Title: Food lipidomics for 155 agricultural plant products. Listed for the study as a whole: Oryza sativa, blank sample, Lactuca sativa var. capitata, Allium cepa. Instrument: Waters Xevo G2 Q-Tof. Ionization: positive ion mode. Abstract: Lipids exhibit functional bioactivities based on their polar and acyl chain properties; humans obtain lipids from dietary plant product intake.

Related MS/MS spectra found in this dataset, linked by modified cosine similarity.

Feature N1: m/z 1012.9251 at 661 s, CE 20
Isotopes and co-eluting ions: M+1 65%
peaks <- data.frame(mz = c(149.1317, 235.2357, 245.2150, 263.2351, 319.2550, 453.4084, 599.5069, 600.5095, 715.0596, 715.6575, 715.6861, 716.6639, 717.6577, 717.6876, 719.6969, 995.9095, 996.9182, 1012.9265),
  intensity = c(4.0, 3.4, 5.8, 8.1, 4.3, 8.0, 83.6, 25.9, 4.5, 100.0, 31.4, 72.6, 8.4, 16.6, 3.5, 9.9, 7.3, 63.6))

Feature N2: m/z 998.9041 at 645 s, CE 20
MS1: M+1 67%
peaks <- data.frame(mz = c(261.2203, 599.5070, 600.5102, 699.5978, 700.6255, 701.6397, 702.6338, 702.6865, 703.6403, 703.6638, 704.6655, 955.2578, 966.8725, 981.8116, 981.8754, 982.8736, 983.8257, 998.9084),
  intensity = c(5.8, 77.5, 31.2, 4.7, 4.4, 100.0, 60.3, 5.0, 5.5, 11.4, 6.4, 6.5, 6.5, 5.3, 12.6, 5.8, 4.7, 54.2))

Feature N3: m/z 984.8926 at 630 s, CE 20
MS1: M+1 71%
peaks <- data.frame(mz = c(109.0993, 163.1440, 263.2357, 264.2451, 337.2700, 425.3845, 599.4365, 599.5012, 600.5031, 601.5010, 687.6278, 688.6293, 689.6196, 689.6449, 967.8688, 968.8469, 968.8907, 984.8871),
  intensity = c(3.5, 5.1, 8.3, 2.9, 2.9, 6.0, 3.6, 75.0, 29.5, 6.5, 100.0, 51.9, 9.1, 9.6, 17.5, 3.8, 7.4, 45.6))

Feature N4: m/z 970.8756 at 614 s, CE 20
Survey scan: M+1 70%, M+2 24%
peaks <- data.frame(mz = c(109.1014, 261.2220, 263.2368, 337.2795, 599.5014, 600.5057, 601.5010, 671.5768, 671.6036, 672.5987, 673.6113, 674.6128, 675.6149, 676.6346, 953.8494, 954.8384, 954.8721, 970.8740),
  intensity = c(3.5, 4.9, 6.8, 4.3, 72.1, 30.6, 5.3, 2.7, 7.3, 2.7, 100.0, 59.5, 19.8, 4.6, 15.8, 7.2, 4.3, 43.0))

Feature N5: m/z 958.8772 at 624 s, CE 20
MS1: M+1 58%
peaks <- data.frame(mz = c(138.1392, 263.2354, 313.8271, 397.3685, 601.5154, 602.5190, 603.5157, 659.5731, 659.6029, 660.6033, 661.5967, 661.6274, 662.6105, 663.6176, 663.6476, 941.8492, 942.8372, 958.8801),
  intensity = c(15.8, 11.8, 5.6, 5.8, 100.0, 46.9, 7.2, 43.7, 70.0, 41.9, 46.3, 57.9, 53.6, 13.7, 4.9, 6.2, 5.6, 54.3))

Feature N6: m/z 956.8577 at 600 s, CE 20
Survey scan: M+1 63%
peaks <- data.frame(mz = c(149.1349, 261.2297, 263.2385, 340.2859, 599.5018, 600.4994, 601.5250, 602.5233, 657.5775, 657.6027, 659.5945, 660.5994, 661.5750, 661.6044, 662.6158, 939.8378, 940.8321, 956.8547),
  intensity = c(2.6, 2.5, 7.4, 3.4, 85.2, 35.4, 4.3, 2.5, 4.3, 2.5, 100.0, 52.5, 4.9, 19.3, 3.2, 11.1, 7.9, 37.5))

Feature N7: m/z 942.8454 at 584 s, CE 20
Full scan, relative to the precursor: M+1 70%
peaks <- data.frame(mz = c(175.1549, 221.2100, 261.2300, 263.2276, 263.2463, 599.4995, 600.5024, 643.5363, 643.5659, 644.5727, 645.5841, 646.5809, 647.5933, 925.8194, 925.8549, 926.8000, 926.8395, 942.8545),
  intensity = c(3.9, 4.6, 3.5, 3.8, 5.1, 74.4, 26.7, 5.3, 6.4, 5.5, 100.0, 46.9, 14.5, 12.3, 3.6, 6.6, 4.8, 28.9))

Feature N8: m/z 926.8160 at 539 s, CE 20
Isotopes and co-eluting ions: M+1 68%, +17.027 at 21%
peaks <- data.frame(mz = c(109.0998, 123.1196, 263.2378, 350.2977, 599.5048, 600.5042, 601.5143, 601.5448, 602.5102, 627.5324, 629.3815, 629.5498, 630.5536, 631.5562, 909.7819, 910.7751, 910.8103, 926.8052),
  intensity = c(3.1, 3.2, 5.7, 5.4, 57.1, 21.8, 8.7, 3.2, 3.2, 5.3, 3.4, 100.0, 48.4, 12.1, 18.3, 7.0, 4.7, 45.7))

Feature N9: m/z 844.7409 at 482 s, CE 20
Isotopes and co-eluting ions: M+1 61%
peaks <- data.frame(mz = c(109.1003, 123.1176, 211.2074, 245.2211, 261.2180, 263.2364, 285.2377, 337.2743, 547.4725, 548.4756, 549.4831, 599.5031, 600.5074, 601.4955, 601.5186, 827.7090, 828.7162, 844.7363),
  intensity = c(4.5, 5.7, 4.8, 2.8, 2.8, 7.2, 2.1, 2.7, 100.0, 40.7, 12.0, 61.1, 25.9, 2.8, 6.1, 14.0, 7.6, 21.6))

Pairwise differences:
N4 = N6 +CH2 (14.0179)
N4 = N7 +C2H4 (28.0301)
N4 = N8 +C3H8 (44.0596)
N2 = N4 +C2H4 (28.0285)
N3 = N4 +CH2 (14.0171)
N1 = N4 +C3H6 (42.0495)
N5 = N6 +H2 (2.0195)
N8 = N9 +C6H10 (82.0750)

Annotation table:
N4: Level 3: TG 59:4 | C62H112O6 | [M+NH4]+.
N6: Ion formula C61H114NO6+; adduct and structure open.
N7: Ion formula C60H112NO6+; adduct and structure open. Confidence 0.99.
N8: [M+NH4]+ of TG 56:5, C59H104O6 (rule-based lipid annotation).
N2: [M+NH4]+ of TG 61:4, C64H116O6 (rule-based lipid annotation).
N3: Ion formula C63H118NO6+; adduct and structure open.
N1: triacylglycerol; TG 62:4; C65H118O6; [M+NH4]+. Only the total of carbons and double bonds is known.
N5: Ion formula C61H116NO6+; adduct and structure open. Likely class: Glycerolipids. Confidence 0.98.
N9: Likely formula C53H94O6 ([M+NH4]+, ion C53H98NO6+). Likely class: Glycerolipids.
